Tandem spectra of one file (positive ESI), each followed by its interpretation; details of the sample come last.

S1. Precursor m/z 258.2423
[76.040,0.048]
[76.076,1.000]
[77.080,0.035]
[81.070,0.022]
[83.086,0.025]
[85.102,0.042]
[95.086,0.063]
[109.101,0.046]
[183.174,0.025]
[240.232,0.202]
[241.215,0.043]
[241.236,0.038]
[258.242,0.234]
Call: Neutral formula C15H31NO2 ([M+H]+); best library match Lauric isopropanolamide, SMILES C(NC(=O)CCCCCCCCCCC)C(C)O. Chain, branch and double-bond positions are not determined. (Fatty Acyls). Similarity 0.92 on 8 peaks. Eluted at 304 s.
Fragment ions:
76.076 = C3H10NO+
81.070 = C6H9+
83.086 = C6H11+
85.102 = C6H13+
95.086 = C7H11+
109.101 = C8H13+
183.174 = C12H23O+ (loss of C3H9NO)
240.232 = C15H30NO+ (loss of H2O)
241.215 = C15H29O2+ (loss of NH3)
258.242 = C15H32NO2+ precursor

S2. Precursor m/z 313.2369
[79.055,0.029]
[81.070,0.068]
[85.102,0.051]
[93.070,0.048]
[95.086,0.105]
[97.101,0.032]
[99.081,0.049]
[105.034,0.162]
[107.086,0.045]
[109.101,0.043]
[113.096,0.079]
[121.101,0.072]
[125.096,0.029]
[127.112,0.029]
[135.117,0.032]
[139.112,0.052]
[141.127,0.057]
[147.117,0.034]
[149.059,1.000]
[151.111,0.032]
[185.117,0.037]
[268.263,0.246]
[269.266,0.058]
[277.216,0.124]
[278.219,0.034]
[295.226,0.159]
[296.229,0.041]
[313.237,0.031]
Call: The ion is C18H33O4+. Eluted at 307 s.
Fragment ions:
81.070 = C6H9+
85.102 = C6H13+
93.070 = C7H9+
95.086 = C7H11+
99.081 = C6H11O+
105.034 = C7H5O+
107.086 = C8H11+
109.101 = C8H13+
113.096 = C7H13O+
121.101 = C9H13+
139.112 = C9H15O+
141.127 = C9H17O+
149.059 = C9H9O2+
277.216 = C18H29O2+ (loss of 2 H2O)
295.226 = C18H31O3+ (loss of H2O)
313.237 = C18H33O4+ precursor

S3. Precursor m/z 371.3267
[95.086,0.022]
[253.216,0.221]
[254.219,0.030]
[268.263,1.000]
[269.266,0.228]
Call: The ion is C21H43N2O3+. Eluted at 298 s.
Fragment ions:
253.216 = C16H29O2+
268.263 = C17H34NO+

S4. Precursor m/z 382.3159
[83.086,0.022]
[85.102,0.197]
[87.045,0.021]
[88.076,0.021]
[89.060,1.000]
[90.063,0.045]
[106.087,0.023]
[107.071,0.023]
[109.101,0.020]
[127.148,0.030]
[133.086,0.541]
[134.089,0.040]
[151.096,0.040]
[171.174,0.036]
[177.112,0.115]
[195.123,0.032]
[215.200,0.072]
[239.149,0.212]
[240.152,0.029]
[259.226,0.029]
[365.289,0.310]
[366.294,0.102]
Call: C19H44NO6+; most likely C19H40O6 as [M+NH4]+. No structure assigned. Class: Organooxygen compounds. Eluted at 305 s.
Ranked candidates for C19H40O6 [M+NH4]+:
30% 3,6,9,12,15-Pentaoxatetracosan-1-ol, CCCCCCCCCOCCOCCOCCOCCOCCO
5% CC(C)CCCCCCOCCOCCOCCOCCOCCO
3% CCCCCC(C)CCOCCOCCOCCOCCOCCO
62% other
Fragment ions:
85.102 = C6H13+
89.060 = C4H9O2+
151.096 = C6H15O4+
177.112 = C8H17O4+
239.149 = C10H23O6+
365.289 = C19H41O6+ (loss of NH3)

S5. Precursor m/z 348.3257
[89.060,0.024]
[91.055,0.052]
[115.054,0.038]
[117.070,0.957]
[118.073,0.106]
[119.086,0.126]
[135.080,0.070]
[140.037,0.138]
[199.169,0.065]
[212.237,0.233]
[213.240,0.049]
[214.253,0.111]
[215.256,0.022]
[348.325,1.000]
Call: The ion is C23H42NO+. Class: Benzene and substituted derivatives. Eluted at 307 s.
Ranked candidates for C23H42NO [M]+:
23% CCCCCCCCCCCC[N+](C)(C)C(C)C(O)c1ccccc1
77% other
Fragment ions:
91.055 = C7H7+
117.070 = C9H9+
119.086 = C9H11+
135.080 = C9H11O+
212.237 = C14H30N+
214.253 = C14H32N+
348.325 = C23H42NO+ precursor

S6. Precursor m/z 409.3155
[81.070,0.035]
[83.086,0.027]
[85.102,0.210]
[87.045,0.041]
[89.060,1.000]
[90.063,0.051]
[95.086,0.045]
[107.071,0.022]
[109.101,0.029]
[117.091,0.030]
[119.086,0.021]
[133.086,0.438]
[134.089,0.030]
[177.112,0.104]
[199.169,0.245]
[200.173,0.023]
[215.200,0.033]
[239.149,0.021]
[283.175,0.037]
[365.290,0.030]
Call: C21H45O7+; most likely C21H44O7 as [M+H]+. No structure assigned. Class: Organooxygen compounds. Eluted at 305 s.
Ranked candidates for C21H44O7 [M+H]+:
49% CCCCCCCCCOCCOCCOCCOCCOCCOCCO
51% other
Fragment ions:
85.102 = C6H13+
87.045 = C4H7O2+
89.060 = C4H9O2+
95.086 = C7H11+
177.112 = C8H17O4+
199.169 = C12H23O2+

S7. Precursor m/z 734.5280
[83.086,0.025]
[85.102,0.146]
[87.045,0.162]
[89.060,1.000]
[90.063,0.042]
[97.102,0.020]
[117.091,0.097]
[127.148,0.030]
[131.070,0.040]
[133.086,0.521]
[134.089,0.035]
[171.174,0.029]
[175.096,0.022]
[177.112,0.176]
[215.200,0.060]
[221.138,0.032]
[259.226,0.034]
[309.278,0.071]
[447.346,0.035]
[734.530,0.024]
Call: C35H76NO14+; most likely C35H72O14 as [M+NH4]+. No structure assigned. Class: Organooxygen compounds. Eluted at 302 s.
Ranked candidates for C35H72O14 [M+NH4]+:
48% CCCCCCCCCOCCOCCOCCOCCOCCOCCOCCOCCOCCOCCOCCOCCOCCO
52% other
Fragment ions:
85.102 = C6H13+
87.045 = C4H7O2+
89.060 = C4H9O2+
117.091 = C6H13O2+
131.070 = C6H11O3+
177.112 = C8H17O4+
215.200 = C13H27O2+
309.278 = C20H37O2+
734.530 = C35H76NO14+ precursor

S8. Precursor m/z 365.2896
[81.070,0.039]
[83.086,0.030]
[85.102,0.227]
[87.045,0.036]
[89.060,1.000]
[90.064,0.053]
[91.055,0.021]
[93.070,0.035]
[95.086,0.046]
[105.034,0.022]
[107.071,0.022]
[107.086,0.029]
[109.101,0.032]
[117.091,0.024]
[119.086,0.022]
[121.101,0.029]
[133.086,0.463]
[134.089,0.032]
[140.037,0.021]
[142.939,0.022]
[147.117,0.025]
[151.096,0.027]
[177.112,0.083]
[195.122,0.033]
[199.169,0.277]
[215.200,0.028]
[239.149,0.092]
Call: C19H41O6+; most likely C19H40O6 as [M+H]+. No structure assigned. Class: Organooxygen compounds. Eluted at 305 s.
Ranked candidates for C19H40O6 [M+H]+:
44% 3,6,9,12,15-Pentaoxatetracosan-1-ol, CCCCCCCCCOCCOCCOCCOCCOCCO
6% CCCCCC(C)CCOCCOCCOCCOCCOCCO
4% CCCCCCC(C)COCCOCCOCCOCCOCCO
4% CC(C)CCCCCCOCCOCCOCCOCCOCCO
3% CCC(C)CCCCCOCCOCCOCCOCCOCCO
39% other
Fragment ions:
85.102 = C6H13+
89.060 = C4H9O2+
95.086 = C7H11+
177.112 = C8H17O4+
199.169 = C12H23O2+
239.149 = C10H23O6+

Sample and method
Listed for the study as a whole: Homo sapiens, environmental samples
Instrument: Orbitrap (Q-Exactive)
Preparation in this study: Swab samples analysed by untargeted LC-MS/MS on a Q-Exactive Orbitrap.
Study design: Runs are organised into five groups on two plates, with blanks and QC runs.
This injection: material: swab
